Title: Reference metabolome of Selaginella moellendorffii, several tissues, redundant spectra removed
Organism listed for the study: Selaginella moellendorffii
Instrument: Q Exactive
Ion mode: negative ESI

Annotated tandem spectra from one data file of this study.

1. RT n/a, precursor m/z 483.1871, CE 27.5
483.187 100% precursor, 373.150 5% C17H25O9-, 372.142 12%, 313.129 6%, 205.123 6% C13H17O2-, 161.045 4% C6H9O5-, 139.076 15% C8H11O2-, 133.066 12% C9H9O-, 119.035 5% C4H7O4-, 113.024 11% C5H5O3-, 109.029 6% C6H5O2-, 101.024 40% C4H5O3-, 89.024 16% C3H5O3-, 85.029 5% C4H5O2-, 83.014 11% C4H3O2-, 73.029 56% C3H5O2-, 71.014 26% C3H3O2-, 59.014 72% C2H3O2-
-> C23H31O11-; most likely C23H32O11 as [M-H]-. No structure assigned. Confidence 0.99.

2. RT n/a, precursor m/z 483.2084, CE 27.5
483.209 100% precursor, 205.120 7%, 135.045 6%, 115.004 2%, 113.024 29% C5H5O3-, 101.024 10% C4H5O3-, 99.008 12% C4H3O3-, 96.960 9%, 95.014 2% C5H3O2-, 89.024 6% C3H5O3-, 87.009 8% C3H3O3-, 85.029 32% C4H5O2-, 83.013 2% C4H3O2-, 75.009 26% C2H3O3-, 73.029 5% C3H5O2-, 72.993 2% C2HO3-, 71.014 21% C3H3O2-, 59.014 16% C2H3O2-
-> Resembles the [M+HCOO]- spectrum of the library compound (CC1(C)C2CC(OC3OC(COC4OCC(O)(CO)C4O)C(O)C(O)C3O)C1(C)CC2O, m/z 509.2240); the precursor differs by -C2H2. 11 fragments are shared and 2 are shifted. Ion C20H35O13-, neutral C19H34O11. The scaffold is a hypothesis.

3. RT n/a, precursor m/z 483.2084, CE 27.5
483.208 100% precursor, 441.198 38% C18H33O12- (C2H2O lost), 321.156 20% C14H25O8-, 279.145 25% C12H23O7-, 161.046 19% C6H9O5-, 159.030 7% C6H7O5-, 125.024 5% C6H5O3-, 113.024 28% C5H5O3-, 101.024 70% C4H5O3-, 99.009 9% C4H3O3-, 95.014 6% C5H3O2-, 89.024 14% C3H5O3-, 87.009 3%, 85.029 26% C4H5O2-, 83.014 11% C4H3O2-, 73.029 19% C3H5O2-, 71.014 49% C3H3O2-, 59.014 83% C2H3O2-
-> Ion formula C20H35O13-; adduct and structure open. Confidence 0.99.

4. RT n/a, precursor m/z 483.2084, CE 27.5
483.209 100% precursor, 441.198 33% C18H33O12- (C2H2O lost), 437.204 8% C19H33O11- (CH2O2 lost), 321.157 16% C14H25O8-, 279.146 13% C12H23O7-, 161.046 14% C6H9O5-, 120.996 13%, 113.024 24% C5H5O3-, 101.024 56% C4H5O3-, 99.009 7% C4H3O3-, 96.960 7%, 95.014 6% C5H3O2-, 89.024 14% C3H5O3-, 85.029 25% C4H5O2-, 83.014 9% C4H3O2-, 73.029 13% C3H5O2-, 71.014 45% C3H3O2-, 59.014 77% C2H3O2-
-> Ion formula C20H35O13-; adduct and structure open. Confidence 0.99.

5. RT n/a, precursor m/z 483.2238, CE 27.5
483.224 2% precursor, 295.367 1%, 219.139 100% C14H19O2-, 211.046 1%, 204.115 5%, 201.128 10% C14H17O-, 189.129 18% C13H17O-, 177.128 7% C12H17O-, 163.077 1%, 160.089 5%, 139.828 1%, 137.096 2%, 135.082 1%, 59.014 98% C2H3O2-, 57.034 1%
-> Ion formula C24H35O10-; adduct and structure open. Confidence 0.99.

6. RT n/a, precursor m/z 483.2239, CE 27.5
433.233 32%, 423.224 41%, 219.139 95% C14H19O2-, 204.115 3%, 201.128 12% C14H17O-, 189.129 24% C13H17O-, 152.996 4%, 131.035 2%, 118.066 5%, 113.024 3%, 101.024 14% C4H5O3-, 91.055 3%, 89.024 5% C3H5O3-, 85.030 4% C4H5O2-, 83.013 3%, 73.029 8% C3H5O2-, 71.014 14% C3H3O2-, 59.014 100% C2H3O2-
-> Ion formula C24H35O10-; adduct and structure open. Confidence 0.99.

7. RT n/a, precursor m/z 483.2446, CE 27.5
423.224 100% C19H35O10- (C2H4O2 lost), 294.353 2%, 291.182 38% C14H27O6-, 289.819 2%, 174.973 2%, 161.045 13% C6H9O5-, 159.030 2%, 117.937 2%, 113.024 23% C5H5O3-, 101.024 40% C4H5O3-, 99.009 8% C4H3O3-, 97.029 2%, 89.024 6% C3H5O3-, 85.029 15% C4H5O2-, 83.014 4%, 73.029 14% C3H5O2-, 71.014 29% C3H3O2-, 59.014 23% C2H3O2-
-> Ion formula C21H39O12-; adduct and structure open. Class: Fatty Acyls. Confidence 0.99.

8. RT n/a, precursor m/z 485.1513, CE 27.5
485.151 100% precursor, 441.161 9%, 341.108 22%, 323.098 23% C12H19O10-, 179.056 9% C6H11O6-, 161.046 4% C6H9O5-, 143.035 9% C6H7O4-, 125.025 18% C6H5O3-, 119.035 17% C4H7O4-, 113.024 19% C5H5O3-, 101.024 65% C4H5O3-, 99.045 30%, 89.024 37% C3H5O3-, 87.009 44% C3H3O3-, 73.029 4% C3H5O2-, 71.014 22% C3H3O2-, 59.014 51% C2H3O2-, 57.034 29% C3H5O-
-> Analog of Melezitose (OCC1OC(OC2C(O)C(CO)OC2(CO)OC2OC(CO)C(O)C(O)C2O)C(O)C(O)C1O); mass difference -18.0106, -H2O. 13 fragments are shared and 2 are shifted. That gives C18H29O15-. The link is tentative.

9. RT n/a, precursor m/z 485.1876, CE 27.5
485.188 100% precursor, 263.140 10%, 248.117 7%, 221.067 26% C8H13O7-, 179.056 5% C6H11O6-, 161.046 27% C6H9O5-, 159.030 3% C6H7O5-, 131.035 21% C5H7O4-, 119.035 12% C4H7O4-, 113.024 20% C5H5O3-, 101.024 31% C4H5O3-, 96.960 7%, 89.024 31% C3H5O3-, 87.009 9% C3H3O3-, 85.029 8% C4H5O2-, 73.029 6% C3H5O2-, 71.014 25% C3H3O2-, 59.014 39% C2H3O2-
-> Ion formula C19H33O14-; adduct and structure open. Confidence 0.99.

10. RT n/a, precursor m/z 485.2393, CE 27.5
485.236 16% precursor, 441.208 5%, 425.212 3%, 399.239 3%, 219.941 2%, 113.024 10% C5H5O3-, 101.024 15% C4H5O3-, 96.902 2%, 89.025 4%, 85.029 4%, 83.014 3%, 73.029 18% C3H5O2-, 71.014 14% C3H3O2-, 67.055 3%, 59.014 100% C2H3O2-
-> Best ion formula, uncertain: C24H37O10-. Class: Prenol lipids. Confidence 0.57.

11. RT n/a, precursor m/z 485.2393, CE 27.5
485.240 8% precursor, 441.251 4%, 399.237 3%, 329.230 3%, 273.340 2%, 113.024 4% C5H5O3-, 101.024 12% C4H5O3-, 89.024 2%, 85.029 10% C4H5O2-, 73.029 5% C3H5O2-, 71.014 11% C3H3O2-, 59.014 100% C2H3O2-
-> Best ion formula, uncertain: C24H37O10-. Class: Prenol lipids. Confidence 0.57.

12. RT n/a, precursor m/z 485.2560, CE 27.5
485.256 100% precursor, 356.198 8% C20H26N3O3-, 338.187 2% C20H24N3O2-, 284.116 6% C16H16N2O3-•, 203.082 4% C11H11N2O2-, 187.124 4% C12H15N2-, 158.097 4% C11H12N-, 157.077 12% C10H9N2-, 156.081 2% C11H10N-, 142.066 4% C10H8N-, 137.048 4% C7H7NO2-•, 124.077 7% C7H10NO-, 116.050 16% C8H6N-, 110.061 7% C6H8NO-, 108.046 1% C6H6NO-, 98.061 2% C5H8NO-, 96.045 4% C5H6NO-, 74.025 4% C2H4NO2-
-> C29H33N4O3-; most likely C29H34N4O3 as [M-H]-. No structure assigned. Confidence 0.97.

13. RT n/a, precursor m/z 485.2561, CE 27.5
485.256 100% precursor, 356.199 9% C20H26N3O3-, 285.124 2% C16H17N2O3-, 284.116 5% C16H16N2O3-•, 239.119 2% C15H15N2O-, 203.082 4% C11H11N2O2-, 187.124 5% C12H15N2-, 158.097 5% C11H12N-, 157.077 10% C10H9N2-, 156.082 1% C11H10N-, 142.066 4% C10H8N-, 137.048 5%, 124.077 7% C7H10NO-, 116.050 17% C8H6N-, 110.061 7% C6H8NO-, 98.061 1% C5H8NO-, 96.045 2% C5H6NO-, 74.025 3% C2H4NO2-
-> C29H33N4O3-; most likely C29H34N4O3 as [M-H]-. No structure assigned. Confidence 0.97.

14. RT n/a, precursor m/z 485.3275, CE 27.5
485.328 100% precursor, 467.318 23% C30H43O4- (H2O lost), 437.308 2% C29H41O3- (CH4O2 lost), 425.308 4% C28H41O3- (C2H4O2 lost), 423.327 4% C29H43O2- (CH2O3 lost), 393.318 2% C28H41O- (C2H4O4 lost), 358.205 1%, 137.107 1%, 71.050 2% C4H7O-, 59.004 1%, 56.043 1%
-> Ion formula C30H45O5-; adduct and structure open. Class: Prenol lipids. Confidence 1.00.

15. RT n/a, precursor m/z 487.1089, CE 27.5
243.051 20% C10H11O7-, 155.035 1%, 137.025 3%, 111.045 10% C6H7O2-, 93.034 3%, 87.009 100% C3H3O3-
-> Ion formula C20H23O14-; adduct and structure open. Confidence 0.98.
Possible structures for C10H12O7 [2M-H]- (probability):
C=C(OC1CC(C(=O)O)=CC(O)C1O)C(=O)O 0.30
C=C(OC1C(O)CC=C(C(=O)O)C1O)C(=O)O 0.08
other 0.62

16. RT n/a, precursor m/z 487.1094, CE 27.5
255.802 1%, 243.051 32% C10H11O7-, 181.228 1%, 145.062 41%, 145.015 4% C5H5O5-, 141.927 1%, 137.024 7% C7H5O3-, 128.035 3%, 127.051 10%, 111.045 10% C6H7O2-, 109.040 1%, 93.034 2%, 87.009 100% C3H3O3-, 61.897 1%
-> Ion formula C20H23O14-; adduct and structure open. Confidence 0.98.

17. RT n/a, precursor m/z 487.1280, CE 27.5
487.128 60% precursor, 445.119 11% C19H25O10S- (C2H2O lost), 427.198 35%, 367.177 23% C19H27O7-, 357.100 21% C19H17O7-, 195.049 77% C10H11O2S-, 161.060 19% C10H9O2-, 161.045 9% C6H9O5-, 153.092 16% C9H13O2-, 135.045 5% C8H7O2-, 123.045 84% C7H7O2-, 113.024 11% C5H5O3-, 102.986 37% C3H3O2S-, 101.024 11% C4H5O3-, 85.029 5% C4H5O2-, 73.029 5% C3H5O2-, 71.014 18% C3H3O2-, 59.014 100% C2H3O2-
-> Best formula C21H28O11S as [M-H]-; not identified further.

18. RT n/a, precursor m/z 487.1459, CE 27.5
487.146 100% precursor, 263.077 6% C10H15O8-, 221.066 20% C8H13O7-, 179.056 11% C6H11O6-, 163.040 16% C9H7O3-, 161.046 20% C6H9O5-, 159.030 5% C6H7O5-, 143.035 4%, 131.035 13% C5H7O4-, 119.050 100% C8H7O-, 113.024 25% C5H5O3-, 101.024 33% C4H5O3-, 89.024 23% C3H5O3-, 87.009 11% C3H3O3-, 85.029 14% C4H5O2-, 73.029 15% C3H5O2-, 71.014 38% C3H3O2-, 59.014 30% C2H3O2-
-> C21H27O13-; most likely C21H28O13 as [M-H]-. No structure assigned. Confidence 0.99.

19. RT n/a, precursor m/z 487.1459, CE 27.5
487.146 14% precursor, 445.135 6% C19H25O12- (C2H2O lost), 121.029 100% C7H5O2-, 113.024 1%, 101.024 2%, 93.034 26% C6H5O-, 71.014 2%, 59.014 5% C2H3O2-
-> C21H27O13-; most likely C21H28O13 as [M-H]-. No structure assigned. Confidence 0.85.

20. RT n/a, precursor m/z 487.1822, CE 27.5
153.092 1%, 149.161 1%, 113.024 1%, 85.029 1%, 73.029 1%, 71.014 2%, 59.014 100% C2H3O2-
-> Ion formula C22H31O12-; adduct and structure open. Confidence 0.98.

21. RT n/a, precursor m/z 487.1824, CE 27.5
443.254 4%, 443.192 100% C21H31O10- (CO2 lost), 401.182 15% C19H29O9- (C3H2O3 lost), 221.118 2%, 195.138 2%, 177.128 8% C12H17O-, 161.046 5% C6H9O5-, 123.082 4%, 119.035 2%, 113.024 17% C5H5O3-, 101.024 36% C4H5O3-, 99.009 2%, 89.024 12% C3H5O3-, 85.029 9% C4H5O2-, 83.014 8% C4H3O2-, 73.029 21% C3H5O2-, 71.014 23% C3H3O2-, 59.014 97% C2H3O2-
-> Ion formula C22H31O12-; adduct and structure open. Confidence 1.00.

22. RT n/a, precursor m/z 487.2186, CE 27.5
487.219 5% precursor, 427.196 18%, 367.177 13% C19H27O7-, 221.067 5% C8H13O7-, 205.123 4% C13H17O2-, 195.048 4%, 161.059 2%, 161.045 7% C6H9O5-, 153.092 7% C9H13O2-, 152.084 4%, 123.045 6% C7H7O2-, 113.024 7% C5H5O3-, 101.024 13% C4H5O3-, 89.024 4% C3H5O3-, 85.029 4%, 73.029 11% C3H5O2-, 71.014 8% C3H3O2-, 59.014 100% C2H3O2-
-> Ion formula C23H35O11-; adduct and structure open. Confidence 0.98.

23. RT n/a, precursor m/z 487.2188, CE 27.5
427.195 11%, 277.144 4%, 259.133 4%, 233.118 9% C14H17O3-, 205.123 21% C13H17O2-, 190.100 3%, 187.113 14% C13H15O-, 161.045 11% C6H9O5-, 119.035 3%, 113.024 9% C5H5O3-, 101.024 25% C4H5O3-, 89.024 12% C3H5O3-, 87.008 2%, 85.029 3%, 83.014 7% C4H3O2-, 73.029 32% C3H5O2-, 71.014 15% C3H3O2-, 59.014 100% C2H3O2-
-> Best ion formula, uncertain: C23H35O11-. Confidence 0.83.

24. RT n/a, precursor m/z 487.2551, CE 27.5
460.404 3%, 401.255 4% C21H37O7- (C3H2O3 lost), 113.024 4% C5H5O3-, 101.024 13% C4H5O3-, 91.062 3%, 89.024 5% C3H5O3-, 73.029 2%, 71.014 6% C3H3O2-, 59.014 100% C2H3O2-
-> Best ion formula, uncertain: C24H39O10-. Confidence 0.79.

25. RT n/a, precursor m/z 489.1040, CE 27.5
489.104 12% precursor, 445.115 22% C22H21O10- (CO2 lost), 429.214 4%, 427.188 2%, 357.182 7%, 283.061 100% C16H11O5-, 282.053 12% C16H10O5-•, 239.070 1%, 149.024 1%, 137.024 3%, 135.045 5% C8H7O2-, 133.029 2%, 123.045 3%, 119.035 1%, 113.024 2%, 89.024 2%, 71.014 4%, 59.014 11% C2H3O2-
-> C23H21O12-; most likely C23H22O12 as [M-H]-. No structure assigned. Confidence 0.99.

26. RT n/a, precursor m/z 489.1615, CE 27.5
489.164 36% precursor, 447.150 11% C19H27O12- (C2H2O lost), 207.030 1%, 165.055 9% C9H9O3-, 165.019 7% C8H5O4-, 161.045 1%, 123.045 100% C7H7O2-, 121.065 9% C8H9O-, 121.029 42% C7H5O2-, 113.024 7% C5H5O3-, 101.024 9% C4H5O3-, 96.960 1%, 93.034 5% C6H5O-, 89.024 6% C3H5O3-, 85.029 2%, 73.029 2%, 71.014 9% C3H3O2-, 59.014 18% C2H3O2-
-> C21H29O13-; most likely C21H30O13 as [M-H]-. No structure assigned. Confidence 0.99.

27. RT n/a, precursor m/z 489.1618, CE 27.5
489.161 62% precursor, 327.107 2%, 309.097 1%, 260.279 1%, 165.055 100% C9H9O3-, 147.045 12%, 128.036 1%, 121.066 66% C8H9O-, 119.050 2%, 115.959 1%, 113.025 2% C5H5O3-, 106.042 1%, 101.024 3% C4H5O3-, 96.960 1%, 89.024 4% C3H5O3-, 71.014 5% C3H3O2-, 59.014 9% C2H3O2-
-> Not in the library, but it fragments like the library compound (COc1cc(O)cc(C)c1C(=O)OC1C(CO)OC(OC2C(O)C(O)C(O)C(O)C2O)C(O)C1O) offset by -15.9949 = -O. (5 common, 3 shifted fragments) Likely C21H30O13, observed as [M-H]-. Likely change: one oxygen fewer (a deoxy form). The formula is firmer than the structure.

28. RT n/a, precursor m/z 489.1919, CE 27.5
489.197 1% precursor, 339.122 2%, 270.090 2%, 257.082 54% C15H13O4-, 255.066 1%, 242.058 52% C14H10O4-•, 227.035 15% C13H7O4-, 203.071 5% C12H11O3-, 160.051 1%, 149.061 100% C9H9O2-, 143.051 1%, 105.071 2%, 72.066 1%, 59.014 2%
-> Formula only (level 4): C29H30O7, [M-H]-.

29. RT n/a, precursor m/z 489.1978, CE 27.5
427.196 14%, 367.177 8% C19H27O7-, 205.124 14% C13H17O2-, 187.113 2%, 165.055 100% C9H9O3-, 161.046 9% C6H9O5-, 147.045 9% C9H7O2-, 145.066 2%, 143.035 2%, 121.066 65% C8H9O-, 113.024 13% C5H5O3-, 101.024 36% C4H5O3-, 89.024 12% C3H5O3-, 85.029 3%, 83.014 8% C4H3O2-, 73.029 53% C3H5O2-, 71.014 21% C3H3O2-, 59.014 64% C2H3O2-
-> Ion formula C22H33O12-; adduct and structure open. Confidence 0.97.
